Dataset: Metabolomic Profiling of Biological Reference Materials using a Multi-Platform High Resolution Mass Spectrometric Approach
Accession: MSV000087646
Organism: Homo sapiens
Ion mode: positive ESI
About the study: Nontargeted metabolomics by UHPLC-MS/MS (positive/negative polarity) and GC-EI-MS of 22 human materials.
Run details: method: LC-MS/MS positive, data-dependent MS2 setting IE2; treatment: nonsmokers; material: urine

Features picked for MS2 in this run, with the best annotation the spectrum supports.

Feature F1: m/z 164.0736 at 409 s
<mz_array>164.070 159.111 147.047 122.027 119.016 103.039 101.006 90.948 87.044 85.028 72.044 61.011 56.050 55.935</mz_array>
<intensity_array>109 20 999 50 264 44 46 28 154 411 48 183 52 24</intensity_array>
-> Composition C6H14NO2S+; not identified further. Class: Carboxylic acids and derivatives.
Peak assignments: 56.050: C3H6N+ | 61.011: C2H5S+ | 72.044: C3H6NO+ | 85.028: C4H5O2+ | 87.044: C4H7O2+ | 101.006: C4H5OS+ | 119.016: C4H7O2S+ | 122.027: C3H8NO2S+ | 147.047: C6H11O2S+

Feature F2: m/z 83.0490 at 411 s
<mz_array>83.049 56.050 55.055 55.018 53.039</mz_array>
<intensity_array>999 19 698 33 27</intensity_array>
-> Composition C5H7O+; not identified further.
Peak assignments: 55.018: C3H3O+ | 55.055: C4H7+ | 83.049: C5H7O+ precursor

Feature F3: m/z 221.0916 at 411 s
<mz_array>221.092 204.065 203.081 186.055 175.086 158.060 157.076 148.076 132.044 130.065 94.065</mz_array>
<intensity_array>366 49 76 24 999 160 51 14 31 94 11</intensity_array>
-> Likely formula C11H12N2O3 ([M+H]+, ion C11H13N2O3+). Class: Indoles and derivatives.
Peak assignments: 130.065: C9H8N+ | 157.076: C10H9N2+ | 158.060: C10H8NO+ | 175.086: C10H11N2O+ | 203.081: C11H11N2O2+ | 204.065: C11H10NO3+ | 221.092: C11H13N2O3+ precursor
Ranked candidates for C11H12N2O3 [M+H]+: Oxindolylalanine, NC(CC1C(=O)Nc2ccccc21)C(=O)O (0.59) | O=C(O)C1CC2c3ccccc3NOC2N1 (0.04) | 2-(3-amino-2-oxo-3,4-dihydro-1H-quinolin-4-yl)acetic acid, NC1C(=O)Nc2ccccc2C1CC(=O)O (0.04) | O=C(O)C1CC2(O)c3ccccc3NC2N1 (0.03) | not listed (0.30)

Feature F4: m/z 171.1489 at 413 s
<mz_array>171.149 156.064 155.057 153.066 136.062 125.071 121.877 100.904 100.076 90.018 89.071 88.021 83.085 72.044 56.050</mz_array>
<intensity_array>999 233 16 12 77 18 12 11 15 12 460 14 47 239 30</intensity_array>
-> Likely formula C9H18N2O ([M+H]+, ion C9H19N2O+).
Peak assignments: 56.050: C3H6N+ | 72.044: C3H6NO+ | 83.085: C6H11+ | 89.071: C3H9N2O+ | 171.149: C9H19N2O+ precursor
Ranked candidates for C9H18N2O [M+H]+: 3-Cyclohexyl-1,1-dimethylurea, CN(C)C(=O)NC1CCCCC1 (0.11) | not listed (0.89)

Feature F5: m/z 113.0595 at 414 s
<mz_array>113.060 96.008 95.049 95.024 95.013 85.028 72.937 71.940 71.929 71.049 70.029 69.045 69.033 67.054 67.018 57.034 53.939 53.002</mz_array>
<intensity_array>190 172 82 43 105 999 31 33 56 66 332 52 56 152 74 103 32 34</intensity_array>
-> Composition C6H9O2+; not identified further.
Peak assignments: 57.034: C3H5O+ | 67.018: C4H3O+ | 67.054: C5H7+ | 69.033: C4H5O+ | 71.049: C4H7O+ | 85.028: C4H5O2+ | 95.049: C6H7O+ | 113.060: C6H9O2+ precursor

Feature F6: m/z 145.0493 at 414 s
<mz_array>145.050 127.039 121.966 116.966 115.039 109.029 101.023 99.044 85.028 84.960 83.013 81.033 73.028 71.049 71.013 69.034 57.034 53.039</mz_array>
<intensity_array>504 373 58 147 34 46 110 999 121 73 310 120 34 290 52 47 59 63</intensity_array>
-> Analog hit: Monomethyl glutaric acid | COC(=O)CCCC(=O)O | [M+H-H2O]+ | delta +15.9949 | +O. That gives C6H9O4+. Treat the relationship as a lead only.
Peak assignments: 53.039: C4H5+ | 57.034: C3H5O+ | 69.034: C4H5O+ | 71.013: C3H3O2+ | 71.049: C4H7O+ | 73.028: C3H5O2+ | 81.033: C5H5O+ | 85.028: C4H5O2+ | 99.044: C5H7O2+ | 101.023: C4H5O3+ | 115.039: C5H7O3+ | 127.039: C6H7O3+ | 145.050: C6H9O4+ precursor

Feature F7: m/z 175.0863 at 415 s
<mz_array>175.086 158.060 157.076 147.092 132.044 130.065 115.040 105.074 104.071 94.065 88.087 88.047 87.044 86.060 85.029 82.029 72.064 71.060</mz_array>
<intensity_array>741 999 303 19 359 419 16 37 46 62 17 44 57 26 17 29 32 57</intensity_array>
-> Composition C10H11N2O+; not identified further. May be an in-source fragment.
Peak assignments: 71.060: C3H7N2+ | 94.065: C6H8N+ | 130.065: C9H8N+ | 132.044: C8H6NO+ | 157.076: C10H9N2+ | 158.060: C10H8NO+ | 175.086: C10H11N2O+ precursor

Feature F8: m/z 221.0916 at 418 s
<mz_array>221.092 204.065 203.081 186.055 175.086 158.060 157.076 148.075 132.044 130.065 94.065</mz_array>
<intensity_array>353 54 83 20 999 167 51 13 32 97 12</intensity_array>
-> Likely formula C11H12N2O3 ([M+H]+, ion C11H13N2O3+). Class: Indoles and derivatives.
Peak assignments: 130.065: C9H8N+ | 157.076: C10H9N2+ | 158.060: C10H8NO+ | 175.086: C10H11N2O+ | 203.081: C11H11N2O2+ | 204.065: C11H10NO3+ | 221.092: C11H13N2O3+ precursor
Ranked candidates for C11H12N2O3 [M+H]+: Oxindolylalanine, NC(CC1C(=O)Nc2ccccc21)C(=O)O (0.59) | O=C(O)C1CC2c3ccccc3NOC2N1 (0.04) | 2-(3-amino-2-oxo-3,4-dihydro-1H-quinolin-4-yl)acetic acid, NC1C(=O)Nc2ccccc2C1CC(=O)O (0.04) | O=C(O)C1CC2(O)c3ccccc3NC2N1 (0.03) | not listed (0.30)

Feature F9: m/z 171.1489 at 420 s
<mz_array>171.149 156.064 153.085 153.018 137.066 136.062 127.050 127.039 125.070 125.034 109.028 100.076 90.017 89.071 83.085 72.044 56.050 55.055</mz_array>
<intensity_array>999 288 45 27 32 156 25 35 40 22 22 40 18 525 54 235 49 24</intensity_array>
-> Likely formula C9H18N2O ([M+H]+, ion C9H19N2O+).
Peak assignments: 55.055: C4H7+ | 56.050: C3H6N+ | 72.044: C3H6NO+ | 83.085: C6H11+ | 89.071: C3H9N2O+ | 100.076: C5H10NO+ | 171.149: C9H19N2O+ precursor

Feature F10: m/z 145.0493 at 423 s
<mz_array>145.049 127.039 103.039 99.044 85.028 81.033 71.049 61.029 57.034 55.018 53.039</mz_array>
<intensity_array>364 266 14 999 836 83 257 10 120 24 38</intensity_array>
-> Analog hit: Monomethyl glutaric acid | COC(=O)CCCC(=O)O | [M+H-H2O]+ | delta +15.9949 | +O. Ion formula C6H9O4+. Reads as an extra oxygen (hydroxylated or oxidized form). Treat the relationship as a lead only.
Peak assignments: 53.039: C4H5+ | 55.018: C3H3O+ | 57.034: C3H5O+ | 61.029: C2H5O2+ | 71.049: C4H7O+ | 81.033: C5H5O+ | 85.028: C4H5O2+ | 99.044: C5H7O2+ | 127.039: C6H7O3+ | 145.049: C6H9O4+ precursor

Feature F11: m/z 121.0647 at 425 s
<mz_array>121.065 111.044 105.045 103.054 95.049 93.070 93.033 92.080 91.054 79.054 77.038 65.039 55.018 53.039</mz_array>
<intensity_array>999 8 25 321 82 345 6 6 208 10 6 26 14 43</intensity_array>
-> Composition C8H9O+; not identified further. Class: Benzene and substituted derivatives.
Peak assignments: 53.039: C4H5+ | 65.039: C5H5+ | 91.054: C7H7+ | 93.070: C7H9+ | 95.049: C6H7O+ | 103.054: C8H7+ | 121.065: C8H9O+ precursor

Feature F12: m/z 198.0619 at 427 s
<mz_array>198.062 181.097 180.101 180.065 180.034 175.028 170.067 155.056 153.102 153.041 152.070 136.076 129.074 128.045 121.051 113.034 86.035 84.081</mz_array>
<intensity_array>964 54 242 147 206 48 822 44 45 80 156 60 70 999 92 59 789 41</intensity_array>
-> Likely formula C6H7N5O3 ([M+H]+, ion C6H8N5O3+).
Peak assignments: 113.034: C4H5N2O2+ | 121.051: C5H5N4+ | 128.045: C4H6N3O2+ | 153.041: C5H5N4O2+ | 155.056: C5H7N4O2+ | 170.067: C5H8N5O2+ | 198.062: C6H8N5O3+ precursor

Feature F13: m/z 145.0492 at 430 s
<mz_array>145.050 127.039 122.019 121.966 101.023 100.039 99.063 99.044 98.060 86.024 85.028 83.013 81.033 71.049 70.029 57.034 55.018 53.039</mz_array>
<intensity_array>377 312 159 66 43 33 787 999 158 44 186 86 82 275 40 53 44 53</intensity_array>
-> Composition C6H9O4+; not identified further.
Peak assignments: 53.039: C4H5+ | 55.018: C3H3O+ | 57.034: C3H5O+ | 71.049: C4H7O+ | 81.033: C5H5O+ | 83.013: C4H3O2+ | 85.028: C4H5O2+ | 99.044: C5H7O2+ | 101.023: C4H5O3+ | 127.039: C6H7O3+ | 145.050: C6H9O4+ precursor

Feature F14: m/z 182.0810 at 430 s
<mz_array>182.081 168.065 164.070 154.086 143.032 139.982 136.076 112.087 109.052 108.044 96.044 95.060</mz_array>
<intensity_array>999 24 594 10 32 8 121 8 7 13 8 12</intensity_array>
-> Composition C9H12NO3+; not identified further.
Peak assignments: 136.076: C8H10NO+ | 164.070: C9H10NO2+ | 168.065: C8H10NO3+ | 182.081: C9H12NO3+ precursor

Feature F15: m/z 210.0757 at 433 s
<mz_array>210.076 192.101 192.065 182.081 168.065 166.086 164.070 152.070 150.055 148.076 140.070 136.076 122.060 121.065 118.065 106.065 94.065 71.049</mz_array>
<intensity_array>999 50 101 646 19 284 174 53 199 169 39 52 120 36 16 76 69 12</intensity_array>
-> Likely formula C10H11NO4 ([M+H]+, ion C10H12NO4+).
Peak assignments: 94.065: C6H8N+ | 106.065: C7H8N+ | 121.065: C8H9O+ | 122.060: C7H8NO+ | 136.076: C8H10NO+ | 140.070: C7H10NO2+ | 148.076: C9H10NO+ | 150.055: C8H8NO2+ | 152.070: C8H10NO2+ | 164.070: C9H10NO2+ | 166.086: C9H12NO2+ | 182.081: C9H12NO3+ | 192.065: C10H10NO3+ | 210.076: C10H12NO4+ precursor

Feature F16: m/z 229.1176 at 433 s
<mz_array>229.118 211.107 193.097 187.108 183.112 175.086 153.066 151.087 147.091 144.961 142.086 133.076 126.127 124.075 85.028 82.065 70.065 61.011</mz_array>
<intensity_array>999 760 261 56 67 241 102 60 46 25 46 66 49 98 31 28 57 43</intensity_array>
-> Likely formula C10H16N2O4 ([M+H]+, ion C10H17N2O4+).
Peak assignments: 70.065: C4H8N+ | 85.028: C4H5O2+ | 124.075: C7H10NO+ | 126.127: C8H16N+ | 133.076: C8H9N2+ | 142.086: C7H12NO2+ | 147.091: C9H11N2+ | 151.087: C8H11N2O+ | 153.066: C7H9N2O2+ | 175.086: C10H11N2O+ | 183.112: C9H15N2O2+ | 187.108: C8H15N2O3+ | 193.097: C10H13N2O2+ | 211.107: C10H15N2O3+ | 229.118: C10H17N2O4+ precursor

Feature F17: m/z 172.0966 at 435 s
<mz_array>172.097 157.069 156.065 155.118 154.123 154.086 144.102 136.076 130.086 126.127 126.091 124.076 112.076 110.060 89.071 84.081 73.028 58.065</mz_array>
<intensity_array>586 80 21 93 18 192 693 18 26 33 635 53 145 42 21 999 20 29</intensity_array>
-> Composition C8H14NO3+; not identified further.
Peak assignments: 84.081: C5H10N+ | 110.060: C6H8NO+ | 112.076: C6H10NO+ | 124.076: C7H10NO+ | 126.091: C7H12NO+ | 144.102: C7H14NO2+ | 154.086: C8H12NO2+ | 172.097: C8H14NO3+ precursor

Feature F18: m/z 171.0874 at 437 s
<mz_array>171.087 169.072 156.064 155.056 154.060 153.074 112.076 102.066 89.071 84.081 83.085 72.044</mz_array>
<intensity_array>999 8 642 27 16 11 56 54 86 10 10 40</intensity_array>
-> Composition C6H11N4O2+; not identified further.
Peak assignments: 72.044: C3H6NO+ | 89.071: C3H9N2O+ | 102.066: C3H8N3O+ | 155.056: C5H7N4O2+ | 156.064: C5H8N4O2+• | 171.087: C6H11N4O2+ precursor

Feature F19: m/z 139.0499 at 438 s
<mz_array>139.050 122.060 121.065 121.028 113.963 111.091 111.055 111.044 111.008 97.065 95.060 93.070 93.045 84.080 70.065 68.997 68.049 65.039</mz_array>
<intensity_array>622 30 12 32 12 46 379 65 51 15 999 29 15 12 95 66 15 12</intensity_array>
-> Likely formula C6H6N2O2 ([M+H]+, ion C6H7N2O2+).
Peak assignments: 68.997: C3HO2+ | 95.060: C5H7N2+ | 111.055: C5H7N2O+ | 139.050: C6H7N2O2+ precursor

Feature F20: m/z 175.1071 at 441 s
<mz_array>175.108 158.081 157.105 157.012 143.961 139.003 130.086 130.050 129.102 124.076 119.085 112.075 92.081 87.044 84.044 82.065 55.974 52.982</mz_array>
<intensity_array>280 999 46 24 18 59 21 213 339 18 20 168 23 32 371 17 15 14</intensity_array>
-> Composition C7H15N2O3+; not identified further. Class: Carboxylic acids and derivatives. May be an in-source fragment.
Peak assignments: 84.044: C4H6NO+ | 112.075: C6H10NO+ | 129.102: C6H13N2O+ | 130.050: C5H8NO3+ | 158.081: C7H12NO3+ | 175.108: C7H15N2O3+ precursor

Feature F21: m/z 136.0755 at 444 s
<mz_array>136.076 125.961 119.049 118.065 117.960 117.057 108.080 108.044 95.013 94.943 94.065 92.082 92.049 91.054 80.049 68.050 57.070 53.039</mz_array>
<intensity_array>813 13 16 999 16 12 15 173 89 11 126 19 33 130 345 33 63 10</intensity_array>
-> Composition C8H10NO+; not identified further. May be an in-source fragment.
Peak assignments: 80.049: C5H6N+ | 91.054: C7H7+ | 94.065: C6H8N+ | 108.044: C6H6NO+ | 118.065: C8H8N+ | 136.076: C8H10NO+ precursor

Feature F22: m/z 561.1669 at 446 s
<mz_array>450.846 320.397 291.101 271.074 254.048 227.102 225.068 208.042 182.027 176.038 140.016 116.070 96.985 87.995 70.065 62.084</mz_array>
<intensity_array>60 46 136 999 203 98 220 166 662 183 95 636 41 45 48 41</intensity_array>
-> Not annotated.

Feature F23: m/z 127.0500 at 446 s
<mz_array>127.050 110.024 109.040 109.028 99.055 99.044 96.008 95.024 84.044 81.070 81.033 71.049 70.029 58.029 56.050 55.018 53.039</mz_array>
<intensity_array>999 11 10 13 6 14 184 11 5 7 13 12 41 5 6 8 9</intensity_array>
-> Composition C5H7N2O2+; not identified further. Class: Diazines.
Peak assignments: 53.039: C4H5+ | 55.018: C3H3O+ | 70.029: C3H4NO+ | 71.049: C4H7O+ | 95.024: C4H3N2O+ | 96.008: C4H2NO2+ | 109.040: C5H5N2O+ | 110.024: C5H4NO2+ | 127.050: C5H7N2O2+ precursor

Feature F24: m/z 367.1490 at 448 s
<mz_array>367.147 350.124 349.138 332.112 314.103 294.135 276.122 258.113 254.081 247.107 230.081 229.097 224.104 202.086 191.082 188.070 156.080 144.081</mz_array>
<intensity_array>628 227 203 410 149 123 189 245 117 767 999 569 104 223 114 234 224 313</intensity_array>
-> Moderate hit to Tryptophan 2-C-mannoside, NC(Cc1c(C2OC(CO)C(O)C(O)C2O)[nH]c2ccccc12)C(=O)O; C17H22N2O7 as [M+H]+. The formula is firmer than the structure. (Organoheterocyclic compounds > Indoles and derivatives).
Peak assignments: 144.081: C10H10N+ | 229.097: C13H13N2O2+ | 230.081: C13H12NO3+ | 247.107: C13H15N2O3+ | 332.112: C17H18NO6+ | 349.138: C17H21N2O6+ | 350.124: C17H20NO7+ | 367.147: C17H23N2O7+ precursor

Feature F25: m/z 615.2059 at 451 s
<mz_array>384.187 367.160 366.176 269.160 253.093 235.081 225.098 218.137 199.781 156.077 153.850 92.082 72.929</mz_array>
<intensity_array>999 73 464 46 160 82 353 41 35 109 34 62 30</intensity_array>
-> Unassigned.

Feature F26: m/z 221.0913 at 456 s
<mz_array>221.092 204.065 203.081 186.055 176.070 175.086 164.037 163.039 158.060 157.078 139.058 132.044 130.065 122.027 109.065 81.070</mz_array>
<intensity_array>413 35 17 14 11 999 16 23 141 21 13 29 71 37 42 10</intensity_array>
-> Composition C11H13N2O3+; not identified further. Class: Indoles and derivatives.
Peak assignments: 109.065: C7H9O+ | 130.065: C9H8N+ | 158.060: C10H8NO+ | 175.086: C10H11N2O+ | 221.092: C11H13N2O3+ precursor

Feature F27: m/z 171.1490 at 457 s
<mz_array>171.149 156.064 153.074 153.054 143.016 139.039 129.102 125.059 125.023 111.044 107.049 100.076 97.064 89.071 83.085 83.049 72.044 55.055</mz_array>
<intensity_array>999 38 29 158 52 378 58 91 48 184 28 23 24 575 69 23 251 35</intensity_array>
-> Likely formula C9H18N2O ([M+H]+, ion C9H19N2O+).
Peak assignments: 55.055: C4H7+ | 72.044: C3H6NO+ | 83.085: C6H11+ | 89.071: C3H9N2O+ | 97.064: C6H9O+ | 129.102: C6H13N2O+ | 171.149: C9H19N2O+ precursor

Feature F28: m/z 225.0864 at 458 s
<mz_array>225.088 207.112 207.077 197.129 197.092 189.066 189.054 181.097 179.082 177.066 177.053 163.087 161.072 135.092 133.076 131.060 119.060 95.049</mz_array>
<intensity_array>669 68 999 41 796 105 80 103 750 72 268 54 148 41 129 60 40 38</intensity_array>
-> No annotation.

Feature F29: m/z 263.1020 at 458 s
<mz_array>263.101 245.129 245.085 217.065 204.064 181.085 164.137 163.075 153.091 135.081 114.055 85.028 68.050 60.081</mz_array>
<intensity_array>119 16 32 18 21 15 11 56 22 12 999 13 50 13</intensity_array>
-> Likely formula C13H14N2O4 ([M+H]+, ion C13H15N2O4+).
Peak assignments: 68.050: C4H6N+ | 114.055: C5H8NO2+ | 163.075: C10H11O2+ | 263.101: C13H15N2O4+ precursor
